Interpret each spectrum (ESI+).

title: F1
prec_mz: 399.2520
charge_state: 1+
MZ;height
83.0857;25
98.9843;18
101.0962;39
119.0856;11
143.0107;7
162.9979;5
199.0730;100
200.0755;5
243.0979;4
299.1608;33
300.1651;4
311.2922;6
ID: Tentative: Tri(butoxyethyl)phosphate (C18H39O7P, [M+H]+), CCCCOCCOP(=O)(OCCOCCCC)OCCOCCCC, or a close isomer. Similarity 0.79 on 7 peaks. RT 12.2 min.
Peaks: 299.1608: C12H28O6P+ | 243.0979: C8H20O6P+ | 199.0730: C6H16O5P+ | 143.0107: C2H8O5P+ | 101.0962: C6H13O+ | 98.9843: H4O4P+ | 83.0857: C6H11+

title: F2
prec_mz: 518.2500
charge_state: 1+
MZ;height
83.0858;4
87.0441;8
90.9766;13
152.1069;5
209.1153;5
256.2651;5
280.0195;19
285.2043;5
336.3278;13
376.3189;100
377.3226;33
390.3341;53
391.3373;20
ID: Unassigned. RT 12.2 min.

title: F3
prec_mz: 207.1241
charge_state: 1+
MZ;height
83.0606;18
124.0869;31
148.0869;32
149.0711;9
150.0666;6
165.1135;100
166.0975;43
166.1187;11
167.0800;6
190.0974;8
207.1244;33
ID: The ion is C10H15N4O+. Confidence 1.00. RT 12.2 min.
Peaks: 207.1244: C10H15N4O+ precursor | 190.0974: C10H12N3O+ (NH3 lost) | 166.0975: C8H12N3O+ (C2H3N lost) | 165.1135: C8H13N4+ (C2H2O lost) | 150.0666: C7H8N3O+ (C3H7N lost) | 149.0711: C8H9N2O+ (C2H6N2 lost) | 148.0869: C8H10N3+ (C2H5NO lost) | 124.0869: C6H10N3+ (C4H5NO lost) | 83.0606: C4H7N2+

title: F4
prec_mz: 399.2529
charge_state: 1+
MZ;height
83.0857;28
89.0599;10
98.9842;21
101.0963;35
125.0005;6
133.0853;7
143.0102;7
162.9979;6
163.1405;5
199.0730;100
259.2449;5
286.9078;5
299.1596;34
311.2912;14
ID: Tri(butoxyethyl)phosphate, CCCCOCCOP(=O)(OCCOCCCC)OCCOCCCC; C18H39O7P, [M+H]+. No standard was run. Class: Organic phosphoric acids and derivatives. Confidence 0.92. RT 12.3 min.
Peaks: 199.0730: C6H16O5P+ | 143.0102: C2H8O5P+ | 133.0853: C6H13O3+ | 125.0005: C2H6O4P+ | 101.0963: C6H13O+ (piece *CCOCCCC) | 98.9842: H4O4P+ | 89.0599: C4H9O2+ | 83.0857: C6H11+
Possible structures for C18H39O7P [M+H]+ (probability): Tri(butoxyethyl)phosphate, CCCCOCCOP(=O)(OCCOCCCC)OCCOCCCC: 92% | something else: 8%

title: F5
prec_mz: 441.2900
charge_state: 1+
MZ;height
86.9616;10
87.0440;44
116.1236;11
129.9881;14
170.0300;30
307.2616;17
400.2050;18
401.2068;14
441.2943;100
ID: Unknown. RT 12.3 min.

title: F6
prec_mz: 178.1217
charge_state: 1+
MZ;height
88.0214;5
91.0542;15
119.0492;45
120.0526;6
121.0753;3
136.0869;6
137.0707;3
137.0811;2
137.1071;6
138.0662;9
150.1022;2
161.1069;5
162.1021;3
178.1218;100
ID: The ion is C11H16NO+. Confidence 0.96. RT 12.4 min.
Peaks: 178.1218: C11H16NO+ precursor | 119.0492: C8H7O+ (C3H9N lost) | 91.0542: C7H7+ (C4H9NO lost)

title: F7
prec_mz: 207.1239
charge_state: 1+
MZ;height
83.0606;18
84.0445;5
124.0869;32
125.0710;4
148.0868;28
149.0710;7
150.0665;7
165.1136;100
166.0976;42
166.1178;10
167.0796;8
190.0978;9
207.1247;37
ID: The ion is C10H15N4O+. Confidence 1.00. RT 12.4 min.
Peaks: 207.1247: C10H15N4O+ precursor | 190.0978: C10H12N3O+ (NH3 lost) | 166.0976: C8H12N3O+ (C2H3N lost) | 165.1136: C8H13N4+ (C2H2O lost) | 150.0665: C7H8N3O+ (C3H7N lost) | 149.0710: C8H9N2O+ (C2H6N2 lost) | 148.0868: C8H10N3+ (C2H5NO lost) | 125.0710: C6H9N2O+ (C4H6N2 lost) | 124.0869: C6H10N3+ (C4H5NO lost) | 84.0445: C4H6NO+ | 83.0606: C4H7N2+

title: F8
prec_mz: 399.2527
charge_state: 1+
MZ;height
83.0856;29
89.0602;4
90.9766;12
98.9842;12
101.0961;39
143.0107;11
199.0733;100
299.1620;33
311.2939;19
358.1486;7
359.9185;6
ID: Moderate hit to Tri(butoxyethyl)phosphate, CCCCOCCOP(=O)(OCCOCCCC)OCCOCCCC; C18H39O7P as [M+H]+. The formula is firmer than the structure. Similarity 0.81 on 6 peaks. RT 12.4 min.
Peaks: 299.1620: C12H28O6P+ | 199.0733: C6H16O5P+ | 143.0107: C2H8O5P+ | 101.0961: C6H13O+ | 98.9842: H4O4P+ | 83.0856: C6H11+

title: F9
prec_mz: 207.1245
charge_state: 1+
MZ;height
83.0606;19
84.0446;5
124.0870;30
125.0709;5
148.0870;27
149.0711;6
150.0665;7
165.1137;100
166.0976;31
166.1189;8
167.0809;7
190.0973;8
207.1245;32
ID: The ion is C10H15N4O+. Confidence 1.00. RT 12.5 min.
Peaks: 207.1245: C10H15N4O+ precursor | 190.0973: C10H12N3O+ (NH3 lost) | 166.0976: C8H12N3O+ (C2H3N lost) | 165.1137: C8H13N4+ (C2H2O lost) | 150.0665: C7H8N3O+ (C3H7N lost) | 149.0711: C8H9N2O+ (C2H6N2 lost) | 148.0870: C8H10N3+ (C2H5NO lost) | 125.0709: C6H9N2O+ (C4H6N2 lost) | 124.0870: C6H10N3+ (C4H5NO lost) | 84.0446: C4H6NO+ | 83.0606: C4H7N2+

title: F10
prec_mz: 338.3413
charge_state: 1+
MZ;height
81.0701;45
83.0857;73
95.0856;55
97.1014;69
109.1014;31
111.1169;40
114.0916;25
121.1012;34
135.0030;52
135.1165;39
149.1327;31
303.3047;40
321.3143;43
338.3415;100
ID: C22H44NO+; most likely C22H43NO as [M+H]+. No structure assigned. Confidence 0.94. RT 12.6 min.
Peaks: 338.3415: C22H44NO+ precursor | 321.3143: C22H41O+ (NH3 lost) | 303.3047: C22H39+ (H2O + NH3 lost) | 149.1327: C11H17+ | 135.1165: C10H15+ | 121.1012: C9H13+ | 114.0916: C6H12NO+ | 111.1169: C8H15+ | 109.1014: C8H13+ | 97.1014: C7H13+ | 95.0856: C7H11+ | 83.0857: C6H11+ | 81.0701: C6H9+

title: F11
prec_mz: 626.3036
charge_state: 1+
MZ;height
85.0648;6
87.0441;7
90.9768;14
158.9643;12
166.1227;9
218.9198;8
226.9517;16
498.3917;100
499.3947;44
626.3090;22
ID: Unknown. RT 12.7 min.

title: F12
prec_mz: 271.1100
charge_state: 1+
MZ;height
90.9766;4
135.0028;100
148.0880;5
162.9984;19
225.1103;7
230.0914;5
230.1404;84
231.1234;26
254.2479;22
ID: Unassigned. RT 12.7 min.

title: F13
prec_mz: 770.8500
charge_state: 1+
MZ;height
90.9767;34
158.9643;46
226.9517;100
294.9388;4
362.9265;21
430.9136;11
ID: Unassigned. RT 12.8 min.

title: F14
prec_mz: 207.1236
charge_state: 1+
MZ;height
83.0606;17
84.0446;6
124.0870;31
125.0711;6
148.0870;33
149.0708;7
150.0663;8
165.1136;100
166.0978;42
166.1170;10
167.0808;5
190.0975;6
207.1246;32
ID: The ion is C10H15N4O+. Confidence 1.00. RT 12.8 min.
Peaks: 207.1246: C10H15N4O+ precursor | 190.0975: C10H12N3O+ (NH3 lost) | 166.0978: C8H12N3O+ (C2H3N lost) | 165.1136: C8H13N4+ (C2H2O lost) | 150.0663: C7H8N3O+ (C3H7N lost) | 149.0708: C8H9N2O+ (C2H6N2 lost) | 148.0870: C8H10N3+ (C2H5NO lost) | 125.0711: C6H9N2O+ (C4H6N2 lost) | 124.0870: C6H10N3+ (C4H5NO lost) | 84.0446: C4H6NO+ | 83.0606: C4H7N2+

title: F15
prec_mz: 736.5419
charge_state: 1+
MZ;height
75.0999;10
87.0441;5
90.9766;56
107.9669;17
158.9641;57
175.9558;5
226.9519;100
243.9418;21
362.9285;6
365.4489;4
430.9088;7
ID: Not annotated. RT 12.9 min.

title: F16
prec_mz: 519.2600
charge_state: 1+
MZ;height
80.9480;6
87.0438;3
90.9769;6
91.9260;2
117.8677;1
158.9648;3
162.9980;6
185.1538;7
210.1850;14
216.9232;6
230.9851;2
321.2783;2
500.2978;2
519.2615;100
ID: Not annotated. RT 12.9 min.

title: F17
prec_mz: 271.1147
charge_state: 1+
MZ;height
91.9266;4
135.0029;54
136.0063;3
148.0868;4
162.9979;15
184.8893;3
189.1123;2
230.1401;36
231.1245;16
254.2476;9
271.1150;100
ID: No annotation. RT 12.9 min.

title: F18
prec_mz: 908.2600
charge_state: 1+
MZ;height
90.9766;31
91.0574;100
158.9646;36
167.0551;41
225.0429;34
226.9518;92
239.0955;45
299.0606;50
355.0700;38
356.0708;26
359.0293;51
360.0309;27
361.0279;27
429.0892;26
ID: Unknown. RT 13.0 min.

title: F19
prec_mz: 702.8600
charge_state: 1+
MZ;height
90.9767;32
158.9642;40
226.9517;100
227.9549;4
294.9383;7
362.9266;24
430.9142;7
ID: No annotation. RT 13.1 min.

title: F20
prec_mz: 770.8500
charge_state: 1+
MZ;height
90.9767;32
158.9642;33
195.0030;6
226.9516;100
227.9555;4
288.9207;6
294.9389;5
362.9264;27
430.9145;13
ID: Unknown. RT 13.1 min.

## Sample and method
Source given for the study: environmental samples
MS platform: Q Exactive
Preparation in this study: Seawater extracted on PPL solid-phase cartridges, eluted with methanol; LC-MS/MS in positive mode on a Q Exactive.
Material: seawater dissolved organic matter
Method: positive mode
Extract: PPL solid-phase extraction
Project: Marine DOM Hawaii K-Bay Survey
MassIVE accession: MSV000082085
